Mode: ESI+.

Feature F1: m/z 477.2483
x=57.0709 y=6509 "C4H9+"
x=69.0342 y=2419 "C4H5O+"
x=85.0654 y=1683 "C5H9O+"
x=105.0702 y=1582 "C8H9+"
x=109.0651 y=1819 "C7H9O+"
x=375.1796 y=1637 "C21H27O6+"
x=393.1900 y=1626 "C21H29O7+ (C5H8O lost)"
x=441.2263 y=2230 "C26H33O6+ (2 H2O lost)"
x=459.2383 y=4114 "C26H35O7+ (H2O lost)"
x=477.2471 y=10000 "C26H37O8+ precursor"
-> Composition C26H37O8+; not identified further. Observed at 3.3 min.

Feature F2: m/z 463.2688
x=57.0708 y=3611 "C4H9+"
x=67.0549 y=1148 "C5H7+"
x=69.0707 y=1310 "C5H9+"
x=71.0499 y=921 "C4H7O+"
x=95.0499 y=1666 "C6H7O+"
x=325.1795 y=1149
x=343.1906 y=2090 "C21H27O4+"
x=427.2496 y=2830 "C26H35O5+ (2 H2O lost)"
x=445.2612 y=10000 "C26H37O6+ (H2O lost)"
x=463.2690 y=3909 "C26H39O7+ precursor"
-> Tentative composition C26H39O7+. Observed at 3.3 min.

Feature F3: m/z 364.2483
x=81.0705 y=341 "C6H9+"
x=93.0705 y=391 "C7H9+"
x=95.0860 y=354 "C7H11+"
x=105.0702 y=388 "C8H9+"
x=107.0858 y=558 "C8H11+"
x=214.1351 y=421
x=257.1895 y=4707 "C18H25O+"
x=301.1803 y=5737 "C19H25O3+ (C2H9NO lost)"
x=346.2456 y=443
x=364.2494 y=10000 "C21H34NO4+ precursor"
-> Composition C21H34NO4+; not identified further. Likely class: Steroids and steroid derivatives. Observed at 3.3 min.

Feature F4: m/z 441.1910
x=135.0806 y=628 "C9H11O+"
x=195.0283 y=496 "C9H7O5+"
x=231.0653 y=3733 "C13H11O4+"
x=249.0756 y=1967 "C13H13O5+"
x=285.1121 y=1938 "C17H17O4+"
x=297.0765 y=552 "C17H13O5+"
x=303.1227 y=10000 "C17H19O5+"
x=369.1336 y=1263 "C21H21O6+ (C4H8O lost)"
x=423.1799 y=6118 "C25H27O6+ (H2O lost)"
x=441.1880 y=962 "C25H29O7+ precursor"
-> Composition C25H29O7+; not identified further. Observed at 3.3 min.

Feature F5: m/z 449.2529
x=71.0498 y=1146 "C4H7O+"
x=81.0704 y=896 "C6H9+"
x=107.0857 y=1011 "C8H11+"
x=149.1326 y=951 "C11H17+"
x=301.1802 y=1133 "C19H25O3+"
x=343.1897 y=1658 "C21H27O4+"
x=387.2513 y=1289
x=413.2315 y=1036 "C25H33O5+ (2 H2O lost)"
x=431.2432 y=5977 "C25H35O6+ (H2O lost)"
x=449.2543 y=10000 "C25H37O7+ precursor"
-> Tentative composition C25H37O7+. Observed at 3.4 min.

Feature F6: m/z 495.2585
x=57.0708 y=5029 "C4H9+"
x=71.0499 y=1478 "C4H7O+"
x=85.0653 y=1487 "C5H9O+"
x=113.0598 y=963 "C6H9O2+"
x=251.1270 y=1503 "C14H19O4+"
x=359.1848 y=1409 "C21H27O5+"
x=459.2397 y=1550 "C26H35O7+ (2 H2O lost)"
x=461.2540 y=1837
x=477.2490 y=2241 "C26H37O8+ (H2O lost)"
x=495.2580 y=10000 "C26H39O9+ precursor"
-> Tentative composition C26H39O9+. Observed at 3.4 min.

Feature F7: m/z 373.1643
x=149.0230 y=351
x=179.0337 y=8838 "C9H7O4+"
x=197.0443 y=4045 "C9H9O5+"
x=205.0495 y=442 "C11H9O4+"
x=299.0910 y=10000 "C17H15O5+ (C4H10O lost)"
x=355.1536 y=1224 "C21H23O5+ (H2O lost)"
-> C21H25O6+; most likely C21H24O6 as [M+H]+. No structure assigned. Observed at 3.4 min.

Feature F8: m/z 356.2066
x=105.0702 y=5010 "C8H9+"
x=119.0493 y=1978 "C8H7O+"
x=119.0857 y=3474 "C9H11+"
x=147.1167 y=10000 "C11H15+"
x=175.1117 y=5659 "C12H15O+"
x=179.0336 y=1742 "C9H7O4+"
x=191.1065 y=1638 "C12H15O2+"
x=237.1121 y=2876 "C13H17O4+"
x=300.0946 y=2354
x=321.1692 y=1716 "C18H25O5+ (H2O + NH3 lost)"
-> Tentative composition C18H30NO6+. Observed at 3.4 min.

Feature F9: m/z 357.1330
x=147.0439 y=724 "C9H7O2+"
x=148.1200 y=841
x=176.1149 y=534
x=179.0337 y=10000 "C9H7O4+"
x=197.0443 y=5034 "C9H9O5+"
x=219.0650 y=1624 "C12H11O4+"
x=237.0753 y=2146 "C12H13O5+"
x=299.0909 y=5732 "C17H15O5+ (C3H6O lost)"
x=339.1222 y=3494 "C20H19O5+ (H2O lost)"
x=357.1324 y=2773 "C20H21O6+ precursor"
-> C20H21O6+; most likely C20H20O6 as [M+H]+. No structure assigned. Observed at 3.4 min.

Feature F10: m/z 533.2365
x=263.1246 y=231 "C13H20NaO4+"
x=291.1206 y=582 "C14H20NaO5+"
x=317.1330 y=194
x=387.1765 y=1482
x=419.2038 y=1144 "C21H32NaO7+"
x=443.1673 y=674 "C22H28NaO8+ (C4H10O2 lost)"
x=475.1954 y=261
x=501.2088 y=3501 "C25H34NaO9+ (CH4O lost)"
x=515.2669 y=208
x=533.2341 y=10000 "C26H38NaO10+ precursor"
-> Composition C26H38NaO10+; not identified further. Another ion of the same compound would help confirm this. Observed at 3.4 min.

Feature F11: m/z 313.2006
x=81.0705 y=1688 "C6H9+"
x=95.0860 y=1144 "C7H11+"
x=111.0444 y=1227 "C6H7O2+"
x=121.1012 y=1220 "C9H13+"
x=137.0597 y=10000 "C8H9O2+"
x=179.0336 y=2455
x=197.0441 y=1957
x=277.1798 y=7896 "C17H25O3+ (2 H2O lost)"
x=295.1903 y=2496 "C17H27O4+ (H2O lost)"
x=295.2263 y=1302
-> C17H29O5+; most likely C17H28O5 as [M+H]+. No structure assigned. Observed at 3.4 min.
Ranked candidates for C17H28O5 [M+H]+: 11-(2-hydroxy-3,4-dimethyl-5-oxofuran-2-yl)undecanoic acid, CC1=C(C)C(O)(CCCCCCCCCCC(=O)O)OC1=O 0.46 | something else 0.54

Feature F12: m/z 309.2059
x=57.0343 y=1564 "C3H5O+"
x=57.0708 y=966 "C4H9+"
x=67.0551 y=995 "C5H7+"
x=81.0706 y=977 "C6H9+"
x=85.0654 y=2191 "C5H9O+"
x=95.0496 y=2214 "C6H7O+"
x=109.0651 y=1007 "C7H9O+"
x=113.0600 y=10000 "C6H9O2+"
x=273.1847 y=959 "C18H25O2+ (2 H2O lost)"
x=291.1953 y=2302 "C18H27O3+ (H2O lost)"
-> Composition C18H29O4+; not identified further. Observed at 3.4 min.
Ranked candidates for C18H28O4 [M+H]+: 9-L1-PhytoP (LMFA02030005), CCC1=C(C=CC(O)CCCCCCCC(=O)O)CCC1=O 0.11 | something else 0.89

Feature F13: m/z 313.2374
x=67.0551 y=3958 "C5H7+"
x=69.0708 y=2756 "C5H9+"
x=81.0706 y=4397 "C6H9+"
x=93.0705 y=3835 "C7H9+"
x=95.0861 y=4226 "C7H11+"
x=107.0861 y=3020 "C8H11+"
x=109.1017 y=4045 "C8H13+"
x=121.1014 y=5317 "C9H13+"
x=277.2163 y=7368 "C18H29O2+ (2 H2O lost)"
x=295.2265 y=10000 "C18H31O3+ (H2O lost)"
-> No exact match. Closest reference: FA 18:2;O3 ([M+H-H2O]+ 311.2217), shifted by +2.0157 (+H2). That gives C18H33O4+. Likely change: two more hydrogens (a reduced form). Treat the relationship as a lead only. Observed at 3.4 min.

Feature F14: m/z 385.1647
x=149.0232 y=461 "C8H5O3+"
x=179.0338 y=10000 "C9H7O4+"
x=197.0445 y=4487 "C9H9O5+"
x=205.0495 y=738 "C11H9O4+"
x=233.0804 y=561 "C13H13O4+"
x=251.0913 y=2942 "C13H15O5+"
x=313.1068 y=8325 "C18H17O5+ (C4H8O lost)"
x=385.1647 y=1982 "C22H25O6+ precursor"
-> Composition C22H25O6+; not identified further. Observed at 3.4 min.

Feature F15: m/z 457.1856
x=195.0290 y=3145 "C9H7O5+"
x=207.0289 y=9487 "C10H7O5+"
x=231.0651 y=5981 "C13H11O4+"
x=249.0755 y=4993 "C13H13O5+"
x=261.0759 y=2708 "C14H13O5+"
x=279.0862 y=10000 "C14H15O6+"
x=285.1118 y=2429 "C17H17O4+"
x=303.1225 y=7803 "C17H19O5+"
x=369.1329 y=5483 "C21H21O6+ (C4H8O2 lost)"
x=423.1799 y=4128
-> C25H29O8+; most likely C25H28O8 as [M+H]+. No structure assigned. Observed at 3.5 min.

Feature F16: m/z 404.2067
x=69.0343 y=1433 "C4H5O+"
x=83.0498 y=497 "C5H7O+"
x=93.0705 y=1059 "C7H9+"
x=105.0703 y=10000 "C8H9+"
x=111.0445 y=468 "C6H7O2+"
x=121.0650 y=4526 "C8H9O+"
x=129.0548 y=681 "C6H9O3+"
x=147.0651 y=530 "C6H11O4+"
x=267.1229 y=670 "C14H19O5+"
x=387.1802 y=1233 "C22H27O6+ (NH3 lost)"
-> C22H30NO6+; most likely C22H26O6 as [M+NH4]+. No structure assigned. Observed at 3.5 min.
Ranked candidates for C22H26O6 [M+NH4]+: Cc1ccc(C2OC3COC(c4ccc(C)cc4)OC3C(C(O)CO)O2)cc1 0.47 | Cc1ccc(C2OCC(C(O)C(O)C3COC(c4ccc(C)cc4)O3)O2)cc1 0.09 | Cc1ccccc1C1OC2COC(c3ccccc3C)OC2C(C(O)CO)O1 0.04 | Cc1ccc(C2OCC(C3OC(c4ccc(C)cc4)OC3C(O)CO)O2)cc1 0.03 | something else 0.37

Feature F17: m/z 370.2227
x=57.0708 y=10000 "C4H9+"
x=85.0655 y=2150 "C5H9O+"
x=105.0703 y=1169 "C8H9+"
x=119.0856 y=1079 "C9H11+"
x=121.1014 y=986 "C9H13+"
x=145.1013 y=1138 "C11H13+"
x=151.1118 y=2688 "C10H15O+"
x=173.0963 y=1032 "C12H13O+"
x=267.1218 y=1143
x=335.1852 y=4607 "C19H27O5+ (H2O + NH3 lost)"
-> C19H32NO6+; most likely C19H28O6 as [M+NH4]+. No structure assigned. Observed at 3.5 min.

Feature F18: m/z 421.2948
x=57.0709 y=1827 "C4H9+"
x=95.0861 y=594 "C7H11+"
x=149.1326 y=1298 "C11H17+"
x=173.0964 y=952 "C12H13O+"
x=301.2167 y=1366 "C20H29O2+"
x=353.1595 y=1128
x=367.2632 y=1353 "C25H35O2+ (3 H2O lost)"
x=385.2748 y=3401 "C25H37O3+ (2 H2O lost)"
x=403.2848 y=10000 "C25H39O4+ (H2O lost)"
x=421.2957 y=9990 "C25H41O5+ precursor"
-> Tentative composition C25H41O5+. Observed at 3.5 min.

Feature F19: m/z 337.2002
x=57.0708 y=10000 "C4H9+"
x=105.0703 y=1892 "C8H9+"
x=127.0756 y=1793 "C7H11O2+"
x=147.1169 y=2008 "C11H15+"
x=167.0704 y=1602 "C9H11O3+"
x=189.1276 y=2043 "C13H17O+"
x=191.1429 y=3711 "C13H19O+"
x=193.1224 y=1578 "C12H17O2+"
x=235.1328 y=2654 "C14H19O3+"
x=337.2003 y=4795 "C19H29O5+ precursor"
-> Composition C19H29O5+; not identified further. Observed at 3.6 min.

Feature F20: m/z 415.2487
x=95.0863 y=1136 "C7H11+"
x=257.1907 y=1285 "C18H25O+"
x=267.1742 y=1030 "C19H23O+"
x=285.1857 y=1530 "C19H25O2+"
x=303.1956 y=1230 "C19H27O3+"
x=327.1958 y=1506 "C21H27O3+ (C4H8O2 lost)"
x=345.2071 y=2820 "C21H29O4+ (C4H6O lost)"
x=379.2277 y=1132 "C25H31O3+ (2 H2O lost)"
x=397.2377 y=2094 "C25H33O4+ (H2O lost)"
x=415.2492 y=10000 "C25H35O5+ precursor"
-> Composition C25H35O5+; not identified further. Observed at 3.6 min.

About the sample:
Organism: Mallotus paniculatus
Acquired on: Q Exactive
Preparation in this study: Leaves extracted with 100% ethyl acetate, C18 solid phase extraction, reverse phase C18 LC-MS on Q Exactive, positive electrospray ionization.
Method: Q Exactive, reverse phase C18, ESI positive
Material: leaves
Extract: ethyl acetate (100%)
Title: sdiv ecometabolomics toydataset
